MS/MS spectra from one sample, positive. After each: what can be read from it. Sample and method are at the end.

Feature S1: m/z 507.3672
peak 67.0545 / 65 [C5H7+]
peak 71.0857 / 56 [C5H11+]
peak 81.0699 / 100 [C6H9+]
peak 83.0855 / 50 [C6H11+]
peak 93.0698 / 52 [C7H9+]
peak 95.0855 / 90 [C7H11+]
peak 97.1013 / 60 [C7H13+]
peak 105.0698 / 47 [C8H9+]
peak 107.0853 / 62 [C8H11+]
peak 109.1009 / 50 [C8H13+]
peak 125.0959 / 59 [C8H13O+]
peak 133.1008 / 56
peak 277.2168 / 60 [C18H29O2+]
peak 489.3555 / 65
-> The ion is C30H51O6+. Confidence 0.99. Retention time: 5.7 min.

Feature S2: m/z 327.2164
peak 67.0545 / 28 [C5H7+]
peak 71.0857 / 23 [C5H11+]
peak 81.0700 / 34 [C6H9+]
peak 95.0854 / 36 [C7H11+]
peak 97.1010 / 22 [C7H13+]
peak 99.0805 / 20 [C6H11O+]
peak 107.0855 / 24 [C8H11+]
peak 109.1010 / 29 [C8H13+]
peak 121.1008 / 19
peak 125.0960 / 22 [C8H13O+]
peak 147.1165 / 17
peak 193.1219 / 100 [C12H17O2+]
peak 291.1955 / 24
peak 309.2589 / 21
-> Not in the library, but it fragments like FA 18:3;O offset by +31.9898 = +O2. That gives C18H30O5 ([M+H]+). The link is tentative. Retention time: 6.0 min.

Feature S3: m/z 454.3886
peak 57.0703 / 11 [C4H9+]
peak 69.0702 / 9 [C5H9+]
peak 71.0858 / 8 [C5H11+]
peak 81.0700 / 16 [C6H9+]
peak 95.0855 / 17 [C7H11+]
peak 98.9842 / 12
peak 109.1007 / 13 [C8H13+]
peak 145.1011 / 11 [C11H13+]
peak 155.0106 / 19
peak 253.1953 / 8
peak 300.2607 / 27
peak 313.2735 / 28 [C19H37O3+]
peak 383.3303 / 100 [C27H43O+ loss of H9NO3]
peak 401.3412 / 41 [C27H45O2+ loss of 2 H2O + NH3]
-> The ion is C27H52NO4+. Confidence 1.00. Retention time: 6.0 min.

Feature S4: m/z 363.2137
peak 67.0545 / 2 [C5H7+]
peak 69.0700 / 2 [C5H9+]
peak 81.0699 / 3 [C6H9+]
peak 95.0853 / 3 [C7H11+]
peak 109.1008 / 2 [C8H13+]
peak 119.0852 / 1 [C9H11+]
peak 157.1011 / 1 [C12H13+]
peak 235.1314 / 5
peak 237.0879 / 2
peak 237.1098 / 20 [C11H18NaO4+]
peak 317.2098 / 2
peak 331.1877 / 2 [C18H28NaO4+ loss of CH4O]
peak 345.2037 / 6 [C19H30NaO4+ loss of H2O]
peak 363.2130 / 100 [C19H32NaO5+ precursor]
-> Likely formula C19H32O5 ([M+Na]+, ion C19H32NaO5+). Confidence 0.92. Retention time: 6.1 min.

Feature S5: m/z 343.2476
peak 67.0545 / 59 [C5H7+]
peak 81.0699 / 55 [C6H9+]
peak 83.0856 / 58 [C6H11+]
peak 93.0698 / 50 [C7H9+]
peak 95.0854 / 100 [C7H11+]
peak 109.1012 / 92 [C8H13+]
peak 119.0855 / 42 [C9H11+]
peak 133.1008 / 71
peak 137.0961 / 41 [C9H13O+]
peak 141.0908 / 65 [C8H13O2+]
peak 173.1169 / 61 [C9H17O3+]
peak 275.2005 / 49 [C18H27O2+ loss of CH8O3]
peak 293.2110 / 69 [C18H29O3+ loss of CH6O2]
peak 297.2979 / 88
-> The ion is C19H35O5+. Another ion of the same compound would help confirm this. Confidence 0.98. Retention time: 6.1 min.

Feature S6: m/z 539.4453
peak 67.0546 / 23 [C5H7+]
peak 81.0700 / 23 [C6H9+]
peak 95.0854 / 23 [C7H11+]
peak 109.1011 / 22 [C8H13+]
peak 145.1011 / 38 [C11H13+]
peak 159.1166 / 15 [C12H15+]
peak 171.1166 / 14 [C13H15+]
peak 187.1479 / 23 [C14H19+]
peak 201.1635 / 26 [C15H21+]
peak 213.1637 / 14 [C16H21+]
peak 215.1794 / 13 [C16H23+]
peak 503.4254 / 14 [C36H55O+ loss of 2 H2O]
peak 521.4347 / 100 [C36H57O2+ loss of H2O]
peak 539.4448 / 36 [C36H59O3+ precursor]
-> Ion formula probably C36H59O3+. Confidence 0.78. Retention time: 6.4 min.

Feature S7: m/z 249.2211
peak 67.0545 / 35 [C5H7+]
peak 69.0701 / 15 [C5H9+]
peak 81.0700 / 44 [C6H9+]
peak 93.0698 / 22 [C7H9+]
peak 95.0855 / 47 [C7H11+]
peak 107.0855 / 18 [C8H11+]
peak 109.1011 / 26 [C8H13+]
peak 121.1011 / 22
peak 123.1168 / 14 [C9H15+]
peak 133.1009 / 18
peak 135.1164 / 17
peak 147.1167 / 14
peak 231.2106 / 23 [C17H27+ loss of H2O]
peak 249.2212 / 100 [C17H29O+ precursor]
-> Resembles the [M+H]+ spectrum of b-Caryophyllene oxide (C=C1CCC2OC2(C)CCC2C1CC2(C)C, m/z 221.1900); the precursor differs by +C2H4. That gives C17H28O ([M+H]+). Retention time: 6.5 min.

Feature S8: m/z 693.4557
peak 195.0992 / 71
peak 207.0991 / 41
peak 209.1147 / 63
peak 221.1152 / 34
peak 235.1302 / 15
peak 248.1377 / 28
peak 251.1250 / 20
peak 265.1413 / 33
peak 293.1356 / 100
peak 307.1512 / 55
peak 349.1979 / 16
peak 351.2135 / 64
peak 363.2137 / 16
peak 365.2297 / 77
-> No annotation. Retention time: 6.8 min.

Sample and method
Source given for the study: environmental samples
Instrument: Q Exactive
Preparation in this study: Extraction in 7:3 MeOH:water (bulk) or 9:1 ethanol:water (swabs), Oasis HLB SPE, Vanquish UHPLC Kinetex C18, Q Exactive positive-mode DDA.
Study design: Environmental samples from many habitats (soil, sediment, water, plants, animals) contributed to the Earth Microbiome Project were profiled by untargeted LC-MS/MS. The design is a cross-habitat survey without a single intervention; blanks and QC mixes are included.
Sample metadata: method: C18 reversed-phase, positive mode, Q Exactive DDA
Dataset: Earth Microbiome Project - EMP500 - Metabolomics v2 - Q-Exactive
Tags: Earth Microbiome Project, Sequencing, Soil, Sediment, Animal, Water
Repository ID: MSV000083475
